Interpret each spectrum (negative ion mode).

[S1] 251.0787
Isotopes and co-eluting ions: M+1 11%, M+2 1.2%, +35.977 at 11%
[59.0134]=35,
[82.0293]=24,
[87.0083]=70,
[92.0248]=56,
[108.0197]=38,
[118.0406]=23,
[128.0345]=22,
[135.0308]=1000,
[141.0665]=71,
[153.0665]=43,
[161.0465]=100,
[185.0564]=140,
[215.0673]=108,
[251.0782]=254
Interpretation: Main product ions: 185.0564 C7H9N2O4-, 135.0308 C5H3N4O-. Likely formula C10H12N4O4 ([M-H]-, ion C10H11N4O4-). Estimated probability 1.00. Eluted at 179 s. CE 35.
Chance of each structure for C10H12N4O4 [M-H]-: Deoxyinosine, O=c1[nH]cnc2c1ncn2C1CC(O)C(CO)O1: 0.26; none of these: 0.74

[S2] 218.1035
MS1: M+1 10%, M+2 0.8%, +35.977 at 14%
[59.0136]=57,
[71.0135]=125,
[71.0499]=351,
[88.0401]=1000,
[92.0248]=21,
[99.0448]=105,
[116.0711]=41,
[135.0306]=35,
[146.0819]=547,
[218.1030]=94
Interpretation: Assigned ions: 146.0819 C6H12NO3-, 88.0401 C3H6NO2-, 71.0499 C4H7O-, 71.0135 C3H3O2-. [M-H]- of pantothenic acid (C9H17NO5); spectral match. CC(C)(CO)C(O)C(=O)NCCC(=O)O. (Organic oxygen compounds / Organooxygen compounds). Eluted at 170 s. CE 35.

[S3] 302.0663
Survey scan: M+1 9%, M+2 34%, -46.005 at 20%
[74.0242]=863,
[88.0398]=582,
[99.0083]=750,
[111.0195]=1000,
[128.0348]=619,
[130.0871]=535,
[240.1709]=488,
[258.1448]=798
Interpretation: The ion is C10H13ClN5O4-. Another ion of the same compound would help confirm this. Estimated probability 0.92. Eluted at 176 s. CE 35.

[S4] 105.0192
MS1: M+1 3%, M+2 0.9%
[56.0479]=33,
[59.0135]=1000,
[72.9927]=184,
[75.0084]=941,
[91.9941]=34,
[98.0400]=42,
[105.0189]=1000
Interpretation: Fragment formulas: 75.0084 C2H3O3-, 72.9927 C2HO3-, 59.0135 C2H3O2-. The ion is C3H5O4-. Estimated probability 1.00. Eluted at 181 s. CE 35.

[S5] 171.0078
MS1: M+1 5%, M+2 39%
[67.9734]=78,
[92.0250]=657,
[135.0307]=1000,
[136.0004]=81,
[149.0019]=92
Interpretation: Assigned ions: 135.0307 C5H3N4O-, 92.0250 C4H2N3-. The ion is C5H4ClN4O-. Estimated probability 0.99. Eluted at 170 s. CE 35.

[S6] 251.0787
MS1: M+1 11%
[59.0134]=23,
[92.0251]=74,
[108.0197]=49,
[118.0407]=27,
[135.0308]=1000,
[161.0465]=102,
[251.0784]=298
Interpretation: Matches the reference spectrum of Deoxyinosine. Formula C10H12N4O4, ion [M-H]-, structure OCC1OC(n2cnc3c(=O)[nH]cnc32)CC1O. Regioisomers cannot be ruled out by MS2. Belongs to Nucleosides, nucleotides, and analogues / Purine nucleosides. Eluted at 163 s. CE 35.

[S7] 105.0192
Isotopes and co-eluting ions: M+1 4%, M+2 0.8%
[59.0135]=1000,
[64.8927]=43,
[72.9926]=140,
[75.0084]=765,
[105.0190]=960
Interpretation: Peaks explained: 75.0084 C2H3O3-, 72.9926 C2HO3-, 59.0135 C2H3O2-. The ion is C3H5O4-. Estimated probability 1.00. Eluted at 184 s. CE 35.

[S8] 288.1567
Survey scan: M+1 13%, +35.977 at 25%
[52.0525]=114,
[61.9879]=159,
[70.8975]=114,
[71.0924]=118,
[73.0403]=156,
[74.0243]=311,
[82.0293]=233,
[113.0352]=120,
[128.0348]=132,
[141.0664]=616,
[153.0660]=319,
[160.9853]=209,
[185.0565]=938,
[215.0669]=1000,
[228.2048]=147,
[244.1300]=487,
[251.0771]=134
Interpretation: Main product ions: 244.1300 C10H18N3O4-, 215.0669 C8H11N2O5-, 185.0565 C7H9N2O4-, 153.0660 C7H9N2O2-, 141.0664 C6H9N2O2-, 74.0243 C2H4NO2-. The ion is C12H22N3O5-. Class: Carboxylic acids and derivatives. Estimated probability 0.99. Eluted at 181 s. CE 35.

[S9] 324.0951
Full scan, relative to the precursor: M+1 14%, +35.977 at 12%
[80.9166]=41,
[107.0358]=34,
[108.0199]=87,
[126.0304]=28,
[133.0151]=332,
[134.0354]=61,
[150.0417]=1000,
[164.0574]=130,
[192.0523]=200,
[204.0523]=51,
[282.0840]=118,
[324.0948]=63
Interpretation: Peaks explained: 192.0523 C7H6N5O2-, 164.0574 C6H6N5O-, 150.0417 C5H4N5O-. The ion is C12H14N5O6-. Class: Purine nucleosides. Estimated probability 1.00. Eluted at 166 s. CE 35.

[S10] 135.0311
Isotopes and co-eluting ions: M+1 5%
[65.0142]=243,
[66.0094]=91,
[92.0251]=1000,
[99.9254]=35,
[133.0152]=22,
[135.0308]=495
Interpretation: Main product ions: 92.0251 C4H2N3-, 65.0142 C3HN2-. The ion is C5H3N4O-. Class: Imidazopyrimidines. Estimated probability 1.00. Eluted at 165 s. CE 35.

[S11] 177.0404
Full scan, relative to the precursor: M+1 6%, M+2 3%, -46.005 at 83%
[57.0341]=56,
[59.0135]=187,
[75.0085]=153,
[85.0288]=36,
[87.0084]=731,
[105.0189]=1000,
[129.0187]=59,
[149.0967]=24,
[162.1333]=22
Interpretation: The ion is C6H9O6-. Another ion of the same compound would help confirm this. Estimated probability 0.97. Eluted at 183 s. CE 35.

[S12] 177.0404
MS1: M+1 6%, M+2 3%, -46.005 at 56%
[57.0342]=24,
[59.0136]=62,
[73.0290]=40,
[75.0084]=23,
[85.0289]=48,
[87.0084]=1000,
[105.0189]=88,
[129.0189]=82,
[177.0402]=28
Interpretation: Fragment formulas: 129.0189 C5H5O4-, 87.0084 C3H3O3-, 59.0136 C2H3O2-. Putatively 2-keto-3-deoxy-d-gluconic acid (C6H10O6, [M-H]-): O=C(O)C(=O)CC(O)C(O)CO. Belongs to Organic acids and derivatives > Keto acids and derivatives. Eluted at 179 s. CE 35.

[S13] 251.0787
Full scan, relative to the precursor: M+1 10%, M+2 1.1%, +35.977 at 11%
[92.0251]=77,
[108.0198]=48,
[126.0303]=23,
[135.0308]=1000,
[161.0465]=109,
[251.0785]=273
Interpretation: Peaks explained: 161.0465 C7H5N4O-, 135.0308 C5H3N4O-, 108.0198 C4H2N3O-, 92.0251 C4H2N3-. [M-H]-, C10H12N4O4, O=c1[nH]cnc2c1ncn2C1CC(O)C(CO)O1, Deoxyinosine [level 2]. Compound class: Nucleosides, nucleotides, and analogues / Purine nucleosides. Eluted at 168 s. CE 35.

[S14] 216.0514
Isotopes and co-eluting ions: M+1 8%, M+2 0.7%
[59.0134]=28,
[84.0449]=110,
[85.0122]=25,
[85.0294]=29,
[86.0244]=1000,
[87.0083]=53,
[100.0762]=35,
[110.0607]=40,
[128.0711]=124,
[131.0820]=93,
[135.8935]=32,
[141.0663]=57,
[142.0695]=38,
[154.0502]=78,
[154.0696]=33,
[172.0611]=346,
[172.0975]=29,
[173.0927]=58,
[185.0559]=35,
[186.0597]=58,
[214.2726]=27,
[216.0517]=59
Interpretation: Fragment formulas: 172.0611 C7H10NO4-, 128.0711 C6H10NO2-, 86.0244 C3H4NO2-. Likely formula C8H11NO6 ([M-H]-, ion C8H10NO6-). Class: Carboxylic acids and derivatives. Estimated probability 0.97. Eluted at 188 s. CE 35.
Chance of each structure for C8H11NO6 [M-H]-: 2-(2-oxopropanoylamino)pentanedioic acid, CC(=O)C(=O)NC(CCC(=O)O)C(=O)O: 0.34; O=C(O)CCCNC(=O)C(=O)CC(=O)O (in silico): 0.13; none of these: 0.53

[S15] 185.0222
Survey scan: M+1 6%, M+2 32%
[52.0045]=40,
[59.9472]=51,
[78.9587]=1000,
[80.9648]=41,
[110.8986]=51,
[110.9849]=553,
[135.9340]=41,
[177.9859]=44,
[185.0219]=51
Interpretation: Main product ions: 110.9849 CH4O4P-, 78.9587 O3P-. The ion is C4H10O6P-. Estimated probability 0.98. Eluted at 173 s. CE 35.

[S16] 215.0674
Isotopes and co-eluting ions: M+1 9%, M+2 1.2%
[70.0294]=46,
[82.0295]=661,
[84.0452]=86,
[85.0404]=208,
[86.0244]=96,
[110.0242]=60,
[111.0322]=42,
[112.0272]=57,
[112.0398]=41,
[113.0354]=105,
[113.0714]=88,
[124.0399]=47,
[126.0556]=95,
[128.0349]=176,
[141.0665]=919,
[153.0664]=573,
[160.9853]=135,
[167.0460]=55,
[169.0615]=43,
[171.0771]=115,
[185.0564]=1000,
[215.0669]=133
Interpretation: Main product ions: 185.0564 C7H9N2O4-, 141.0665 C6H9N2O2-. The ion is C8H11N2O5-. Class: Carboxylic acids and derivatives. Estimated probability 1.00. Eluted at 186 s. CE 35.

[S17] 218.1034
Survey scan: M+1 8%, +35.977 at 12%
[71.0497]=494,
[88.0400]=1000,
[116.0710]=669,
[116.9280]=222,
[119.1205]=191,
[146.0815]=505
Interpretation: Fragment formulas: 146.0815 C6H12NO3-, 116.0710 C5H10NO2-, 88.0400 C3H6NO2-, 71.0497 C4H7O-. The ion is C9H16NO5-. Estimated probability 1.00. Eluted at 179 s. CE 35.

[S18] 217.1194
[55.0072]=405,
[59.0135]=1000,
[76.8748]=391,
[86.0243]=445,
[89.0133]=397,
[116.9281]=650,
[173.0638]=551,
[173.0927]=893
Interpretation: Peaks explained: 173.0927 C7H13N2O3-, 86.0243 C3H4NO2-, 59.0135 C2H3O2-. The ion is C9H17N2O4-. Estimated probability 0.92. Eluted at 182 s. CE 35.

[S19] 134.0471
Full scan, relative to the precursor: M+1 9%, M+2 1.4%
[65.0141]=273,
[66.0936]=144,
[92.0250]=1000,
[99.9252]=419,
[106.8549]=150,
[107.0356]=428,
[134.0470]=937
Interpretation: Fragment formulas: 107.0356 C4H3N4-, 92.0250 C4H2N3-, 65.0141 C3HN2-. The ion is C5H4N5-. May be an in-source fragment. Estimated probability 1.00. Eluted at 164 s. CE 35.

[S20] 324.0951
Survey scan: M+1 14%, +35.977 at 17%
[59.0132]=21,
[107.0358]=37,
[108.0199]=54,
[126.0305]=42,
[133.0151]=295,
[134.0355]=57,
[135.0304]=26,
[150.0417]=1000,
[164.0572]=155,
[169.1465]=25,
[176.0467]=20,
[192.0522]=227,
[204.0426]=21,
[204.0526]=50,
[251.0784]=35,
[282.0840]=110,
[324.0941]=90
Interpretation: Assigned ions: 192.0522 C7H6N5O2-, 164.0572 C6H6N5O-, 150.0417 C5H4N5O-. The ion is C12H14N5O6-. Class: Purine nucleosides. Estimated probability 1.00. Eluted at 170 s. CE 35.

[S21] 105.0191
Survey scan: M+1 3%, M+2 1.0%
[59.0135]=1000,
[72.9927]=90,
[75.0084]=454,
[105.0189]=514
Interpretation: Assigned ions: 75.0084 C2H3O3-, 72.9927 C2HO3-, 59.0135 C2H3O2-. The ion is C3H5O4-. Estimated probability 1.00. Eluted at 188 s. CE 35.

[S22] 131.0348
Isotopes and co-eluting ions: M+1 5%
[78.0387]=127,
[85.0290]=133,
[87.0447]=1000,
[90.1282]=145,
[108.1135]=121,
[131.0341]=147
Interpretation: Fragment formulas: 87.0447 C4H7O2-, 85.0290 C4H5O2-. The ion is C5H7O4-. Estimated probability 1.00. Eluted at 169 s. CE 35.

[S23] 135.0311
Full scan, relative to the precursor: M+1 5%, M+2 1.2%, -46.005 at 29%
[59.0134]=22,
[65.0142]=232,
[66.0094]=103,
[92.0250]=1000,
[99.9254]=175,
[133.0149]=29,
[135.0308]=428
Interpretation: Assigned ions: 92.0250 C4H2N3-, 65.0142 C3HN2-. The ion is C5H3N4O-. Class: Imidazopyrimidines. Estimated probability 1.00. Eluted at 170 s. CE 35.

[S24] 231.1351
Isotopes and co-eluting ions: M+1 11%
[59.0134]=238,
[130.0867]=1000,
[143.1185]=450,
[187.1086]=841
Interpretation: Fragment formulas: 187.1086 C8H15N2O3-, 143.1185 C7H15N2O-, 130.0867 C6H12NO2-. Likely formula C10H20N2O4 ([M-H]-, ion C10H19N2O4-). Class: Carboxylic acids and derivatives. Estimated probability 0.99. Eluted at 178 s. CE 35.
Chance of each structure for C10H20N2O4 [M-H]-: Threonylleucine, CC(C)CC(NC(=O)C(N)C(C)O)C(=O)O: 0.16; Thr-Ile, CCC(C)C(NC(=O)C(N)C(C)O)C(=O)O: 0.10; none of these: 0.74

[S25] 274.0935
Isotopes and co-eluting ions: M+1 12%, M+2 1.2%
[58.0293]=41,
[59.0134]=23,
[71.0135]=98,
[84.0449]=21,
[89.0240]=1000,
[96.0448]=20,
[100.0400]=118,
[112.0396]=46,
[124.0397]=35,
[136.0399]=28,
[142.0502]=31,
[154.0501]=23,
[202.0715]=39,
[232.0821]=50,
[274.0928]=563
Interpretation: Assigned ions: 232.0821 C9H14NO6-, 112.0396 C5H6NO2-, 100.0400 C4H6NO2-, 89.0240 C3H5O3-, 71.0135 C3H3O2-, 58.0293 C2H4NO-. The ion is C11H16NO7-. May be an in-source fragment. Estimated probability 1.00. Eluted at 172 s. CE 35.

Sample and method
Sample origin: Vibrio cholerae
MS platform: Thermo Fusion Orbitrap
Method: hilic neg
Strain: N16961 background
Material: bacterial cells
Sample: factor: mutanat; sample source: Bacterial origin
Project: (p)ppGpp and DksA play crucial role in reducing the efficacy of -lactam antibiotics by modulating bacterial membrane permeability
